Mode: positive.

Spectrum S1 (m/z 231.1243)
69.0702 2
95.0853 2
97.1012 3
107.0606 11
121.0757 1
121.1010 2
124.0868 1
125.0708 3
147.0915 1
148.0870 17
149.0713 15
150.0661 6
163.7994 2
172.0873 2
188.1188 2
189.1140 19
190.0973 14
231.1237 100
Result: The ion is C12H15N4O+. Retention time: 337 s.
Peaks:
  231.1237 precursor
  190.0973 C10H12N3O+ (C2H3N lost)
  189.1140 C10H13N4+ (C2H2O lost)
  188.1188 C11H14N3+ (HNCO lost)
  172.0873 C10H10N3+ (C2H5NO lost)
  150.0661 C7H8N3O+ (C5H7N lost)
  149.0713 C8H9N2O+ (C4H6N2 lost)
  148.0870 C8H10N3+ (C4H5NO lost)
  147.0915 C9H11N2+ (C3H4N2O lost)
  125.0708 C6H9N2O+ (C6H6N2 lost)
  124.0868 C6H10N3+ (C6H5NO lost)
  121.1010 C9H13+ (C3H2N4O lost)
  121.0757 C7H9N2+ (C5H6N2O lost)
  107.0606 C6H7N2+ (C6H8N2O lost)
  95.0853 C7H11+ (C5H4N4O lost)
  69.0702 C5H9+ (C7H6N4O lost)

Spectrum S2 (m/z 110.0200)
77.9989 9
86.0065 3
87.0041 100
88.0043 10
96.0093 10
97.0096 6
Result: No confident match or formula. Retention time: 346 s.

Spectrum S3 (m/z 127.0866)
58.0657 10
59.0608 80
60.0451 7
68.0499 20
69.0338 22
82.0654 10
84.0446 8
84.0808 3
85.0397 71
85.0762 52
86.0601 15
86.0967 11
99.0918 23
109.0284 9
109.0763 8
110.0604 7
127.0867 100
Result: The ion is C6H11N2O+. Retention time: 348 s.
Peaks:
  127.0867 precursor
  110.0604 C6H8NO+ (NH3 lost)
  109.0763 C6H9N2+ (H2O lost)
  99.0918 C5H11N2+ (CO lost)
  86.0601 C4H8NO+ (C2H3N lost)
  85.0762 C4H9N2+ (C2H2O lost)
  85.0397 C3H5N2O+ (C3H6 lost)
  84.0808 C5H10N+ (HNCO lost)
  84.0446 C4H6NO+ (C2H5N lost)
  82.0654 C5H8N+ (CH3NO lost)
  69.0338 C4H5O+ (C2H6N2 lost)
  68.0499 C4H6N+ (C2H5NO lost)
  60.0451 C2H6NO+ (C4H5N lost)
  59.0608 C2H7N2+ (C4H4O lost)
  58.0657 C3H8N+ (C3H3NO lost)

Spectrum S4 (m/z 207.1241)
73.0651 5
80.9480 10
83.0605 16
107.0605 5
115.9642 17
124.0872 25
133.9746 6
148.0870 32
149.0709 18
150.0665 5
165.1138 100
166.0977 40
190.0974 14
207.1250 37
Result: The ion is C10H15N4O+. Retention time: 349 s.
Peaks:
  207.1250 precursor
  190.0974 C10H12N3O+ (NH3 lost)
  166.0977 C8H12N3O+ (C2H3N lost)
  165.1138 C8H13N4+ (C2H2O lost)
  150.0665 C7H8N3O+ (C3H7N lost)
  149.0709 C8H9N2O+ (C2H6N2 lost)
  148.0870 C8H10N3+ (C2H5NO lost)
  124.0872 C6H10N3+ (C4H5NO lost)
  107.0605 C6H7N2+ (C4H8N2O lost)
  83.0605 C4H7N2+ (C6H8N2O lost)
  73.0651 C4H9O+ (C6H6N4 lost)

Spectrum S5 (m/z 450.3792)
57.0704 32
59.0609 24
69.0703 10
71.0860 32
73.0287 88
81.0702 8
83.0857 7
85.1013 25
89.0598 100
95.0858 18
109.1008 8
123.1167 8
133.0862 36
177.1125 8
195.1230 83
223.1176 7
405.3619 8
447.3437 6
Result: Ion C24H52NO6+, likely [M+NH4]+ of C24H48O6; structure open. Likely class: Carboxylic acids and derivatives. Retention time: 355 s.
Structure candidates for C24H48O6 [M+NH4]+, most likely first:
  CCCCCCCCCCCCCCCOCCOCCOCCOCCOC=O (in silico), p=20%
  other, p=80%
Peaks:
  223.1176 C9H19O6+
  195.1230 C8H19O5+
  123.1167 C9H15+
  109.1008 C8H13+
  95.0858 C7H11+
  85.1013 C6H13+
  83.0857 C6H11+
  81.0702 C6H9+
  73.0287 C3H5O2+
  71.0860 C5H11+
  69.0703 C5H9+
  57.0704 C4H9+

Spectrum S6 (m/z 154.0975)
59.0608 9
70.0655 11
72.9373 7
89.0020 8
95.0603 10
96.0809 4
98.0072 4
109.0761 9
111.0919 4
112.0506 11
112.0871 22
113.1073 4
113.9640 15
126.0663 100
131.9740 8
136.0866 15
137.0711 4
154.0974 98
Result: The ion is C7H12N3O+. Retention time: 356 s.
Peaks:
  154.0974 precursor
  137.0711 C7H9N2O+ (NH3 lost)
  136.0866 C7H10N3+ (H2O lost)
  126.0663 C5H8N3O+ (C2H4 lost)
  112.0871 C5H10N3+ (C2H2O lost)
  112.0506 C4H6N3O+ (C3H6 lost)
  109.0761 C6H9N2+ (CH3NO lost)
  96.0809 C6H10N+ (CH2N2O lost)
  95.0603 C5H7N2+ (C2H5NO lost)
  70.0655 C4H8N+ (C3H4N2O lost)
  59.0608 C2H7N2+ (C5H5NO lost)

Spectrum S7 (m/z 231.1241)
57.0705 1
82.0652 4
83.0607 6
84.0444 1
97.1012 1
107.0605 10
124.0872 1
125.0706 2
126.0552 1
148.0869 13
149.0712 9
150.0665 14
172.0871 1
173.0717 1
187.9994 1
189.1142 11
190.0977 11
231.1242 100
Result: The ion is C12H15N4O+. Retention time: 358 s.
Peaks:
  231.1242 precursor
  190.0977 C10H12N3O+ (C2H3N lost)
  189.1142 C10H13N4+ (C2H2O lost)
  173.0717 C10H9N2O+ (C2H6N2 lost)
  172.0871 C10H10N3+ (C2H5NO lost)
  150.0665 C7H8N3O+ (C5H7N lost)
  149.0712 C8H9N2O+ (C4H6N2 lost)
  148.0869 C8H10N3+ (C4H5NO lost)
  125.0706 C6H9N2O+ (C6H6N2 lost)
  124.0872 C6H10N3+ (C6H5NO lost)
  107.0605 C6H7N2+ (C6H8N2O lost)
  84.0444 C4H6NO+ (C8H9N3 lost)
  83.0607 C4H7N2+ (C8H8N2O lost)
  82.0652 C5H8N+ (C7H7N3O lost)
  57.0705 C4H9+ (C8H6N4O lost)

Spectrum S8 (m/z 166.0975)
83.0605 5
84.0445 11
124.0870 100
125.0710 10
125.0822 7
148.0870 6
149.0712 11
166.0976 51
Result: The ion is C8H12N3O+. Retention time: 361 s.
Peaks:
  166.0976 precursor
  149.0712 C8H9N2O+ (NH3 lost)
  148.0870 C8H10N3+ (H2O lost)
  125.0710 C6H9N2O+ (C2H3N lost)
  124.0870 C6H10N3+ (C2H2O lost)
  84.0445 C4H6NO+ (C4H6N2 lost)
  83.0605 C4H7N2+ (C4H5NO lost)

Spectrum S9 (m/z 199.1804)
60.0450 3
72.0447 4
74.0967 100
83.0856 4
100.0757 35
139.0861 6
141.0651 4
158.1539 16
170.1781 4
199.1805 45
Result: Ion C11H23N2O+, likely [M+H]+ of C11H22N2O; structure open. Retention time: 364 s.
Structure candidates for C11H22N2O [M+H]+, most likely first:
  3-cyclohexyl-1,1-diethylurea, CCN(CC)C(=O)NC1CCCCC1, p=36%
  other, p=64%
Peaks:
  199.1805 precursor
  158.1539 C9H20NO+ (C2H3N lost)
  100.0757 C5H10NO+ (C6H13N lost)
  83.0856 C6H11+ (C5H12N2O lost)
  74.0967 C4H12N+ (C7H11NO lost)

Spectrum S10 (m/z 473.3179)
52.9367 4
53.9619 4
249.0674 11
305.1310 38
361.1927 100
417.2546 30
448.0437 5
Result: Ion C29H46O3P+, likely [M+H]+ of C29H45O3P; structure open. Likely class: Benzene and substituted derivatives. Retention time: 365 s.
Structure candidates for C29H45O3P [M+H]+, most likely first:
  CC(C)(C)c1ccc(OP(C)(=O)Oc2ccc(C(C)(C)C)cc2C(C)(C)C)c(C(C)(C)C)c1, p=25%
  bis(2,4-ditert-butylphenyl) methyl phosphite, COP(Oc1ccc(C(C)(C)C)cc1C(C)(C)C)Oc1ccc(C(C)(C)C)cc1C(C)(C)C, p=14%
  Cc1cc(C(C)(C)C)c(OP(O)Oc2ccc(C(C)(C)C)cc2C(C)(C)C)c(C(C)(C)C)c1, p=11%
  other, p=50%
Peaks:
  417.2546 C25H38O3P+ (C4H8 lost)
  361.1927 C21H30O3P+ (C8H16 lost)
  305.1310 C17H22O3P+ (C12H24 lost)
  249.0674 C13H14O3P+

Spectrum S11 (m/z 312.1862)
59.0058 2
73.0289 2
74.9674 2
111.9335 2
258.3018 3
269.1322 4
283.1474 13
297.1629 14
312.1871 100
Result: No annotation. Retention time: 368 s.

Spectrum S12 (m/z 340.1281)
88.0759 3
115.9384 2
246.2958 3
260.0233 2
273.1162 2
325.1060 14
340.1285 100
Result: Unassigned. Retention time: 373 s.

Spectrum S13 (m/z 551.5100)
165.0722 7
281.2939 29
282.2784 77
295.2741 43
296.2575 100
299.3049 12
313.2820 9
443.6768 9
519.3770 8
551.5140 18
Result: Unassigned. Retention time: 377 s.

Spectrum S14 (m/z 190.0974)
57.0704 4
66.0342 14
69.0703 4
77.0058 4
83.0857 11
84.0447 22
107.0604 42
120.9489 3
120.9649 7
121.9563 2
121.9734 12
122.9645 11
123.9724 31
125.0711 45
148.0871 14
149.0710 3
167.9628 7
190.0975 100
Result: Ion C10H12N3O+, likely [M+H]+ of C10H11N3O; structure open. Retention time: 381 s.
Structure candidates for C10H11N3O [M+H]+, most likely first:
  Cc1cc(C)n2c(=O)cc(C)nc2n1 (in silico), p=20%
  other, p=80%
Peaks:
  190.0975 precursor
  149.0710 C8H9N2O+ (C2H3N lost)
  148.0871 C8H10N3+ (C2H2O lost)
  125.0711 C6H9N2O+ (C4H3N lost)
  107.0604 C6H7N2+ (C4H5NO lost)
  84.0447 C4H6NO+ (C6H6N2 lost)
  69.0703 C5H9+ (C5H3N3O lost)
  66.0342 C4H4N+ (C6H8N2O lost)
  57.0704 C4H9+ (C6H3N3O lost)

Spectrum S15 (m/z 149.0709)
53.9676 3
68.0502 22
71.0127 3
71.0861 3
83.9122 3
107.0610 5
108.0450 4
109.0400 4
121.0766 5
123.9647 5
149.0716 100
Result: The ion is C8H9N2O+. Retention time: 383 s.
Peaks:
  149.0716 precursor
  121.0766 C7H9N2+ (CO lost)
  109.0400 C5H5N2O+ (C3H4 lost)
  108.0450 C6H6NO+ (C2H3N lost)
  107.0610 C6H7N2+ (C2H2O lost)
  68.0502 C4H6N+ (C4H3NO lost)

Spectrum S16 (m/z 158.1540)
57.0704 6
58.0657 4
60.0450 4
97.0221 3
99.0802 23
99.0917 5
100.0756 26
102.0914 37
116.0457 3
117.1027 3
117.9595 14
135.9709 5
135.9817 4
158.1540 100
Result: Ion C9H20NO+, likely [M+H]+ of C9H19NO; structure open. Retention time: 397 s.
Structure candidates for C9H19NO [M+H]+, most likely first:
  N,N-dibutylformamide, CCCCN(C=O)CCCC, p=8%
  N-heptylacetamide, CCCCCCCNC(C)=O, p=5%
  3-methyl-N-propylpentanamide, CCCNC(=O)CC(C)CC, p=5%
  other, p=82%
Peaks:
  158.1540 precursor
  102.0914 C5H12NO+ (C4H8 lost)
  100.0756 C5H10NO+ (C4H10 lost)
  99.0802 C6H11O+ (C3H9N lost)
  60.0450 C2H6NO+ (C7H14 lost)
  58.0657 C3H8N+ (C6H12O lost)
  57.0704 C4H9+ (C5H11NO lost)

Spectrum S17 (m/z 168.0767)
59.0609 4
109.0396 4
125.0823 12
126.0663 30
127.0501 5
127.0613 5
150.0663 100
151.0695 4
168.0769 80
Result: Ion C7H10N3O2+, likely [M+H]+ of C7H9N3O2; structure open. Retention time: 397 s.
Structure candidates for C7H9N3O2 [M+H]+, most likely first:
  N-(6-methoxypyrimidin-4-yl)acetamide, COc1cc(NC(C)=O)ncn1, p=6%
  CC(=O)c1c(N)nc(C)[nH]c1=O (in silico), p=4%
  N-(2-methyl-6-oxo-1H-pyrimidin-4-yl)acetamide, CC(=O)Nc1cc(=O)[nH]c(C)n1 (in silico), p=3%
  other, p=87%
Peaks:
  168.0769 precursor
  150.0663 C7H8N3O+ (H2O lost)
  127.0501 C5H7N2O2+ (C2H3N lost)
  126.0663 C5H8N3O+ (C2H2O lost)
  109.0396 C5H5N2O+ (C2H5NO lost)
  59.0609 C2H7N2+ (C5H3NO2 lost)

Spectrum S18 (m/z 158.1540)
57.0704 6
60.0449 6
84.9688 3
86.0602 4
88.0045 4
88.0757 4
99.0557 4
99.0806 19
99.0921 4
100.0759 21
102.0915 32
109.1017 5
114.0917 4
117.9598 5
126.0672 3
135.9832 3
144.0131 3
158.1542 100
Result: Ion C9H20NO+, likely [M+H]+ of C9H19NO; structure open. Retention time: 418 s.
Structure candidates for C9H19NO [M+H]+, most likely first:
  N,N-dibutylformamide, CCCCN(C=O)CCCC, p=8%
  N-heptylacetamide, CCCCCCCNC(C)=O, p=5%
  3-methyl-N-propylpentanamide, CCCNC(=O)CC(C)CC, p=5%
  other, p=82%
Peaks:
  158.1542 precursor
  114.0917 C6H12NO+ (C3H8 lost)
  109.1017 C8H13+ (CH7NO lost)
  102.0915 C5H12NO+ (C4H8 lost)
  100.0759 C5H10NO+ (C4H10 lost)
  99.0806 C6H11O+ (C3H9N lost)
  88.0757 C4H10NO+ (C5H10 lost)
  86.0602 C4H8NO+ (C5H12 lost)
  60.0449 C2H6NO+ (C7H14 lost)
  57.0704 C4H9+ (C5H11NO lost)

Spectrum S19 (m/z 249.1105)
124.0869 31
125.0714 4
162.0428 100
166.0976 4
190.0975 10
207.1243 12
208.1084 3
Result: Unknown. Retention time: 421 s.

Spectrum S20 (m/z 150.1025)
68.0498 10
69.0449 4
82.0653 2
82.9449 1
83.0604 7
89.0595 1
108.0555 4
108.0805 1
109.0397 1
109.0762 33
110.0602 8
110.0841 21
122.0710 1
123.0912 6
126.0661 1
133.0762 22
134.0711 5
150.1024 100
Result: The ion is C8H12N3+. Retention time: 434 s.
Peaks:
  150.1024 precursor
  134.0711 C7H8N3+ (CH4 lost)
  133.0762 C8H9N2+ (NH3 lost)
  123.0912 C7H11N2+ (HCN lost)
  109.0762 C6H9N2+ (C2H3N lost)
  108.0805 C7H10N+ (CH2N2 lost)
  108.0555 C5H6N3+ (C3H6 lost)
  83.0604 C4H7N2+ (C4H5N lost)
  82.0653 C5H8N+ (C3H4N2 lost)
  69.0449 C3H5N2+ (C5H7N lost)
  68.0498 C4H6N+ (C4H6N2 lost)

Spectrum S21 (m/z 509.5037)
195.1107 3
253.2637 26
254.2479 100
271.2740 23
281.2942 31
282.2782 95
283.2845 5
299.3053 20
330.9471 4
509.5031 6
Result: Ion C32H65N2O2+, likely [M+H]+ of C32H64N2O2; structure open. Likely class: Fatty Acyls. Retention time: 437 s.
Structure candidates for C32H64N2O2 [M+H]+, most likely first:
  N-[2-(tetradecanoylamino)ethyl]hexadecanamide, CCCCCCCCCCCCCCCC(=O)NCCNC(=O)CCCCCCCCCCCCC, p=50%
  other, p=50%
Peaks:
  509.5031 precursor
  299.3053 C18H39N2O+
  271.2740 C16H35N2O+
  254.2479 C16H32NO+
  253.2637 C16H33N2+

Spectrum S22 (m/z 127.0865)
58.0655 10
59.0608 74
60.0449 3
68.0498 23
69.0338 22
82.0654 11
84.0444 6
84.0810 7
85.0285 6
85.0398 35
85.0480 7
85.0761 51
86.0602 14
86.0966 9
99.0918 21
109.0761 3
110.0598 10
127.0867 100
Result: The ion is C6H11N2O+. Retention time: 438 s.
Peaks:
  127.0867 precursor
  110.0598 C6H8NO+ (NH3 lost)
  99.0918 C5H11N2+ (CO lost)
  86.0602 C4H8NO+ (C2H3N lost)
  85.0761 C4H9N2+ (C2H2O lost)
  85.0398 C3H5N2O+ (C3H6 lost)
  84.0810 C5H10N+ (HNCO lost)
  84.0444 C4H6NO+ (C2H5N lost)
  82.0654 C5H8N+ (CH3NO lost)
  69.0338 C4H5O+ (C2H6N2 lost)
  68.0498 C4H6N+ (C2H5NO lost)
  59.0608 C2H7N2+ (C4H4O lost)
  58.0655 C3H8N+ (C3H3NO lost)

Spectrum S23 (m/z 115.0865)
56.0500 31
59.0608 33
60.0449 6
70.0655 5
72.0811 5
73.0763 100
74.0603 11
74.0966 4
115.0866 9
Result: Ion C5H11N2O+, likely [M+H]+ of C5H10N2O; structure open. Retention time: 441 s.
Structure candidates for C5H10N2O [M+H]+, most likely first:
  N-(1-aminopropylidene)acetamide, CCC(N)=NC(C)=O, p=10%
  N-ethanimidoyl-N-methylacetamide, CC(=N)N(C)C(C)=O, p=5%
  other, p=85%
Peaks:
  115.0866 precursor
  74.0603 C3H8NO+ (C2H3N lost)
  73.0763 C3H9N2+ (C2H2O lost)
  72.0811 C4H10N+ (HNCO lost)
  70.0655 C4H8N+ (CH3NO lost)
  60.0449 C2H6NO+ (C3H5N lost)
  59.0608 C2H7N2+ (C3H4O lost)
  56.0500 C3H6N+ (C2H5NO lost)

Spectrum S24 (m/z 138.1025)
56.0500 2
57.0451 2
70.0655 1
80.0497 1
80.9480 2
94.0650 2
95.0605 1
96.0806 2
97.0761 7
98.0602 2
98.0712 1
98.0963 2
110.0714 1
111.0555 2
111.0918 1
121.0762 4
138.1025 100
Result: The ion is C7H12N3+. Retention time: 459 s.
Peaks:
  138.1025 precursor
  121.0762 C7H9N2+ (NH3 lost)
  111.0918 C6H11N2+ (HCN lost)
  110.0714 C5H8N3+ (C2H4 lost)
  98.0963 C6H12N+ (CN2 lost)
  98.0712 C4H8N3+ (C3H4 lost)
  97.0761 C5H9N2+ (C2H3N lost)
  96.0806 C6H10N+ (CH2N2 lost)
  95.0605 C5H7N2+ (C2H5N lost)
  94.0650 C6H8N+ (CH4N2 lost)
  80.0497 C5H6N+ (C2H6N2 lost)
  70.0655 C4H8N+ (C3H4N2 lost)
  57.0451 C2H5N2+ (C5H7N lost)
  56.0500 C3H6N+ (C4H6N2 lost)

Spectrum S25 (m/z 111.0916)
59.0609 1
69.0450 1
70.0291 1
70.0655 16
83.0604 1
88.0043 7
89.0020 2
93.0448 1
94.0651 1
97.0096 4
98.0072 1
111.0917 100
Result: The ion is C6H11N2+. Retention time: 463 s.
Peaks:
  111.0917 precursor
  83.0604 C4H7N2+ (C2H4 lost)
  70.0655 C4H8N+ (C2H3N lost)
  69.0450 C3H5N2+ (C3H6 lost)
  59.0609 C2H7N2+ (C4H4 lost)

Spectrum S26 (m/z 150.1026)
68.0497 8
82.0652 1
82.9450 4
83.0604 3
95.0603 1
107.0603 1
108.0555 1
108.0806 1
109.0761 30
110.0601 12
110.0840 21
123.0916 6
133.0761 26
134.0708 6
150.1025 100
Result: The ion is C8H12N3+. Retention time: 466 s.
Peaks:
  150.1025 precursor
  134.0708 C7H8N3+ (CH4 lost)
  133.0761 C8H9N2+ (NH3 lost)
  123.0916 C7H11N2+ (HCN lost)
  109.0761 C6H9N2+ (C2H3N lost)
  83.0604 C4H7N2+ (C4H5N lost)
  82.0652 C5H8N+ (C3H4N2 lost)
  68.0497 C4H6N+ (C4H6N2 lost)

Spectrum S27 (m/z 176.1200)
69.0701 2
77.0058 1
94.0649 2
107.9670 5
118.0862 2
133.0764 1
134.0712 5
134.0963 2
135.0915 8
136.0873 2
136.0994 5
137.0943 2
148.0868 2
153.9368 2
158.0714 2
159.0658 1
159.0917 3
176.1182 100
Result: The ion is C10H14N3+. Retention time: 474 s.
Peaks:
  176.1182 precursor
  159.0917 C10H11N2+ (NH3 lost)
  148.0868 C8H10N3+ (C2H4 lost)
  137.0943 C7H11N3+•
  136.0994 C8H12N2+•
  136.0873 C7H10N3+ (C3H4 lost)
  135.0915 C8H11N2+ (C2H3N lost)
  134.0963 C9H12N+ (CH2N2 lost)
  134.0712 C7H8N3+ (C3H6 lost)
  133.0764 C8H9N2+ (C2H5N lost)
  94.0649 C6H8N+ (C4H6N2 lost)
  69.0701 C5H9+ (C5H5N3 lost)

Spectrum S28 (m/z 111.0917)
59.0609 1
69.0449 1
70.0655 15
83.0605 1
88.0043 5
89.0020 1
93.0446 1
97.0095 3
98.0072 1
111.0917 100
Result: The ion is C6H11N2+. Retention time: 483 s.
Peaks:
  111.0917 precursor
  83.0605 C4H7N2+ (C2H4 lost)
  70.0655 C4H8N+ (C2H3N lost)
  69.0449 C3H5N2+ (C3H6 lost)

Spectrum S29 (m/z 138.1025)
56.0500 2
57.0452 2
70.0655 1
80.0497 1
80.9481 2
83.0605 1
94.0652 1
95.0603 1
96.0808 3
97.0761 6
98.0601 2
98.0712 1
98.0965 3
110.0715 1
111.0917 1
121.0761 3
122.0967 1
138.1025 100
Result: The ion is C7H12N3+. Retention time: 491 s.
Peaks:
  138.1025 precursor
  121.0761 C7H9N2+ (NH3 lost)
  111.0917 C6H11N2+ (HCN lost)
  110.0715 C5H8N3+ (C2H4 lost)
  98.0965 C6H12N+ (CN2 lost)
  98.0712 C4H8N3+ (C3H4 lost)
  97.0761 C5H9N2+ (C2H3N lost)
  96.0808 C6H10N+ (CH2N2 lost)
  95.0603 C5H7N2+ (C2H5N lost)
  94.0652 C6H8N+ (CH4N2 lost)
  83.0605 C4H7N2+ (C3H5N lost)
  80.0497 C5H6N+ (C2H6N2 lost)
  70.0655 C4H8N+ (C3H4N2 lost)
  57.0452 C2H5N2+ (C5H7N lost)
  56.0500 C3H6N+ (C4H6N2 lost)

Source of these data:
Source given for the study: environmental samples
MS platform: Q Exactive
Preparation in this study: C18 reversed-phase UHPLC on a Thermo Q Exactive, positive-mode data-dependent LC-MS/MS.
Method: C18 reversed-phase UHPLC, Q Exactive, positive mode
Title: EMP 500 Metabolomics
Keywords: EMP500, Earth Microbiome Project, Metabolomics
